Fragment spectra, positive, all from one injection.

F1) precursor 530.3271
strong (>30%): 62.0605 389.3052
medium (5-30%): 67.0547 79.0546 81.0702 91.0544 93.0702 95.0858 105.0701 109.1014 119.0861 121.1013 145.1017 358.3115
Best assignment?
Level 3: LPE 22:4 | C27H48NO7P | [M+H]+. Retention time: 708 s.
Peaks:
- 62.0605 = C2H8NO+
- 67.0547 = C5H7+
- 79.0546 = C6H7+
- 81.0702 = C6H9+
- 91.0544 = C7H7+
- 93.0702 = C7H9+
- 95.0858 = C7H11+
- 105.0701 = C8H9+
- 109.1014 = C8H13+
- 119.0861 = C9H11+
- 121.1013 = C9H13+
- 145.1017 = C11H13+
- 358.3115 = C24H40NO+
- 389.3052 = C25H41O3+

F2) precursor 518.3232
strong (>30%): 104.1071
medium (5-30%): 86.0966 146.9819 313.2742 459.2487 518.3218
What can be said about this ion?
[M+Na]+ of LPC 16:0, C24H50NO7P; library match, given at the level the spectrum supports. Retention time: 704 s.
Peaks:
- 86.0966 = C5H12N+
- 104.1071 = C5H14NO+
- 146.9819 = C2H5NaO4P+
- 313.2742 = C19H37O3+
- 459.2487 = C21H41NaO7P+ loss of C3H9N
- 518.3218 = C24H50NNaO7P+ (precursor)

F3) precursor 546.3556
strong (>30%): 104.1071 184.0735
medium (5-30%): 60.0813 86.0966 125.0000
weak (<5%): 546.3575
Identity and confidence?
LPC 20:3, C28H52NO7P, [M+H]+; lysophosphatidylcholine by its class-specific fragments. Double-bond position and branching are not determined. Retention time: 702 s.
Peaks:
- 60.0813 = C3H10N+
- 86.0966 = C5H12N+
- 104.1071 = C5H14NO+
- 125.0000 = C2H6O4P+
- 184.0735 = C5H15NO4P+
- 546.3575 = C28H53NO7P+ (precursor)

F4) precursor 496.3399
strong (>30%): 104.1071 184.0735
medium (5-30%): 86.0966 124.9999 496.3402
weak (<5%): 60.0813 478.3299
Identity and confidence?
Level 3: LPC 16:0 | C24H50NO7P | [M+H]+. Branching and the place of the chain on the backbone are not determined. Retention time: 711 s.
Peaks:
- 60.0813 = C3H10N+
- 86.0966 = C5H12N+
- 104.1071 = C5H14NO+
- 124.9999 = C2H6O4P+
- 184.0735 = C5H15NO4P+
- 496.3402 = C24H51NO7P+ (precursor)

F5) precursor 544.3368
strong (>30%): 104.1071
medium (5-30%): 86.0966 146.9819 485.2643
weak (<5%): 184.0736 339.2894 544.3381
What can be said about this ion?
[M+Na]+ of LPC 18:1, C26H52NO7P; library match, given at the level the spectrum supports. Retention time: 707 s.
Peaks:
- 86.0966 = C5H12N+
- 104.1071 = C5H14NO+
- 146.9819 = C2H5NaO4P+
- 339.2894 = C21H39O3+
- 485.2643 = C23H43NaO7P+ loss of C3H9N
- 544.3381 = C26H52NNaO7P+ (precursor)

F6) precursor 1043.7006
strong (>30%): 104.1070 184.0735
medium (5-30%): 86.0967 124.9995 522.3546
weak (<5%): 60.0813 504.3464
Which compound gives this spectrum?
Composition C52H105N2O14P2+; not identified further. Retention time: 713 s.
Peaks:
- 86.0967 = C5H12N+
- 104.1070 = C5H14NO+
- 124.9995 = C2H6O4P+
- 184.0735 = C5H15NO4P+

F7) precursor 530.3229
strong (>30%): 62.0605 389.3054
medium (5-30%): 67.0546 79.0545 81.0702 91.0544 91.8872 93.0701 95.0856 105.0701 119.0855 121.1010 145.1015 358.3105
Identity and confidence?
LPE 22:4, C27H48NO7P, [M+H]+; lysophosphatidylethanolamine by its class-specific fragments. The chain is known only by its carbons and double bonds. Retention time: 710 s.
Peaks:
- 62.0605 = C2H8NO+
- 67.0546 = C5H7+
- 79.0545 = C6H7+
- 81.0702 = C6H9+
- 91.0544 = C7H7+
- 93.0701 = C7H9+
- 95.0856 = C7H11+
- 105.0701 = C8H9+
- 119.0855 = C9H11+
- 121.1010 = C9H13+
- 145.1015 = C11H13+
- 358.3105 = C24H40NO+
- 389.3054 = C25H41O3+

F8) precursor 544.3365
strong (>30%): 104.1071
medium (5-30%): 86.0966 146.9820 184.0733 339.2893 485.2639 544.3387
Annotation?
LPC 18:1, C26H52NO7P, [M+Na]+ (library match). Retention time: 713 s.
Peaks:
- 86.0966 = C5H12N+
- 104.1071 = C5H14NO+
- 146.9820 = C2H5NaO4P+
- 339.2893 = C21H39O3+
- 485.2639 = C23H43NaO7P+ loss of C3H9N
- 544.3387 = C26H52NNaO7P+ (precursor)

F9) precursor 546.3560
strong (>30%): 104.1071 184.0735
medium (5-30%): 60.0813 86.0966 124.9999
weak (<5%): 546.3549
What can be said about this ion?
[M+H]+ of LPC 20:3, C28H52NO7P (rule-based lipid annotation). Retention time: 704 s.
Peaks:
- 60.0813 = C3H10N+
- 86.0966 = C5H12N+
- 104.1071 = C5H14NO+
- 124.9999 = C2H6O4P+
- 184.0735 = C5H15NO4P+
- 546.3549 = C28H53NO7P+ (precursor)

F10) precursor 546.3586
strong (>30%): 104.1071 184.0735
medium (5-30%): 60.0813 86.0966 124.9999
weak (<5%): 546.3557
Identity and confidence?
LPC 20:3, C28H52NO7P, [M+H]+; lysophosphatidylcholine by its class-specific fragments. The chain is known only by its carbons and double bonds. Retention time: 703 s.
Peaks:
- 60.0813 = C3H10N+
- 86.0966 = C5H12N+
- 104.1071 = C5H14NO+
- 124.9999 = C2H6O4P+
- 184.0735 = C5H15NO4P+
- 546.3557 = C28H53NO7P+ (precursor)

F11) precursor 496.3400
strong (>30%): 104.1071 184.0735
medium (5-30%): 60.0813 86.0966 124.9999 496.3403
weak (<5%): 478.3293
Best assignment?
[M+H]+ of LPC 16:0, C24H50NO7P (rule-based lipid annotation). Branching and the place of the chain on the backbone are not determined. Retention time: 705 s.
Peaks:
- 60.0813 = C3H10N+
- 86.0966 = C5H12N+
- 104.1071 = C5H14NO+
- 124.9999 = C2H6O4P+
- 184.0735 = C5H15NO4P+
- 478.3293 = C24H49NO6P+ loss of H2O
- 496.3403 = C24H51NO7P+ (precursor)

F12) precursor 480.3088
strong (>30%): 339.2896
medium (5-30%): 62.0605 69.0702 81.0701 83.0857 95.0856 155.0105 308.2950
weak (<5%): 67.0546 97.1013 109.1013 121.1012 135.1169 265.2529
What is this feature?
[M+H]+ of LPE 18:1, C23H46NO7P (rule-based lipid annotation). Retention time: 703 s.
Peaks:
- 62.0605 = C2H8NO+
- 67.0546 = C5H7+
- 69.0702 = C5H9+
- 81.0701 = C6H9+
- 83.0857 = C6H11+
- 95.0856 = C7H11+
- 97.1013 = C7H13+
- 121.1012 = C9H13+
- 155.0105 = C3H8O5P+
- 265.2529 = C18H33O+
- 308.2950 = C20H38NO+
- 339.2896 = C21H39O3+

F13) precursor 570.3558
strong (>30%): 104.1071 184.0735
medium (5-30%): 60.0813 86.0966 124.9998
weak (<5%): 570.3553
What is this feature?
Fragments are those of a lysophosphatidylcholine. Mass fits LPC 22:5, C30H52NO7P, as [M+H]+. Retention time: 705 s.
Peaks:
- 60.0813 = C3H10N+
- 86.0966 = C5H12N+
- 104.1071 = C5H14NO+
- 124.9998 = C2H6O4P+
- 184.0735 = C5H15NO4P+
- 570.3553 = C30H53NO7P+ (precursor)

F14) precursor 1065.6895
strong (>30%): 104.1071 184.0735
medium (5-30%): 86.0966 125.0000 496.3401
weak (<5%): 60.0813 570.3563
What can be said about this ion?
[2M+Na]+ of LPC 18:1, C26H52NO7P. Another ion of the same compound would help confirm this. Retention time: 701 s.
Peaks:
- 60.0813 = C3H10N+
- 86.0966 = C5H12N+
- 104.1071 = C5H14NO+

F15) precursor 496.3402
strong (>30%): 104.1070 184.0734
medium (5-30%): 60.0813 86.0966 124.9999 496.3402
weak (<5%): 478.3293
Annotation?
Level 3: LPC 16:0 | C24H50NO7P | [M+H]+. Retention time: 699 s.
Peaks:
- 60.0813 = C3H10N+
- 86.0966 = C5H12N+
- 104.1070 = C5H14NO+
- 124.9999 = C2H6O4P+
- 184.0734 = C5H15NO4P+
- 478.3293 = C24H49NO6P+ loss of H2O
- 496.3402 = C24H51NO7P+ (precursor)

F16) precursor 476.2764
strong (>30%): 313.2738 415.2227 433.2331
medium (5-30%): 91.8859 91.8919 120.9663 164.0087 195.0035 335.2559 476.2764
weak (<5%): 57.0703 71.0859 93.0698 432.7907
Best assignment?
[M+Na]+ of LPE 16:0, C21H44NO7P; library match, given at the level the spectrum supports. Retention time: 698 s.
Peaks:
- 164.0087 = C2H8NNaO4P+
- 195.0035 = C3H9NaO6P+
- 313.2738 = C19H37O3+
- 335.2559 = C19H36NaO3+
- 415.2227 = C19H37NaO6P+ loss of C2H7NO
- 433.2331 = C19H39NaO7P+ loss of C2H5N
- 476.2764 = C21H44NNaO7P+ (precursor)

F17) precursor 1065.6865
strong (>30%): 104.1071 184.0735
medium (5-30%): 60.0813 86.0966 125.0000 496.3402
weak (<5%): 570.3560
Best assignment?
[2M+Na]+ of LPC 18:1, C26H52NO7P. Another ion of the same compound would help confirm this. Retention time: 702 s.
Peaks:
- 60.0813 = C3H10N+
- 86.0966 = C5H12N+
- 104.1071 = C5H14NO+

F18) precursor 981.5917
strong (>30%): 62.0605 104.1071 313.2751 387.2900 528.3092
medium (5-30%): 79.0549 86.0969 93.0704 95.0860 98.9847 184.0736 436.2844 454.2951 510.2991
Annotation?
[2M+Na]+ of LPE 18:1, C23H46NO7P. Another ion of the same compound would help confirm this. Retention time: 698 s.
Peaks:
- 62.0605 = C2H8NO+
- 79.0549 = C6H7+
- 86.0969 = C5H12N+
- 93.0704 = C7H9+
- 95.0860 = C7H11+
- 104.1071 = C5H14NO+

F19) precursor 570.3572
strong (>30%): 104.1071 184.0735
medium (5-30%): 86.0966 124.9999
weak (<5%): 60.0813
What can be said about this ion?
Level 3: LPC 22:5 | C30H52NO7P | [M+H]+. Retention time: 699 s.
Peaks:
- 60.0813 = C3H10N+
- 86.0966 = C5H12N+
- 104.1071 = C5H14NO+
- 124.9999 = C2H6O4P+
- 184.0735 = C5H15NO4P+

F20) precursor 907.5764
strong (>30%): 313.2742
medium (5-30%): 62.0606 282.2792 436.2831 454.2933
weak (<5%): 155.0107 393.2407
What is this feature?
Composition C42H89N2O14P2+; not identified further. Retention time: 698 s.
Peaks:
- 62.0606 = C2H8NO+
- 155.0107 = C3H8O5P+
- 282.2792 = C18H36NO+
- 313.2742 = C19H37O3+
- 393.2407 = C19H38O6P+
- 436.2831 = C21H43NO6P+
- 454.2933 = C21H45NO7P+

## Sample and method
Source given for the study: 818|Bacteroides thetaiotaomicron
Instrument: Q Exactive
This injection: medium: PSB; extract: C18 SPE, methanol-water (1:1); time: 0 h; method: C18 reverse phase, positive mode, Q Exactive; treatment: Mayonnaise extract
Project: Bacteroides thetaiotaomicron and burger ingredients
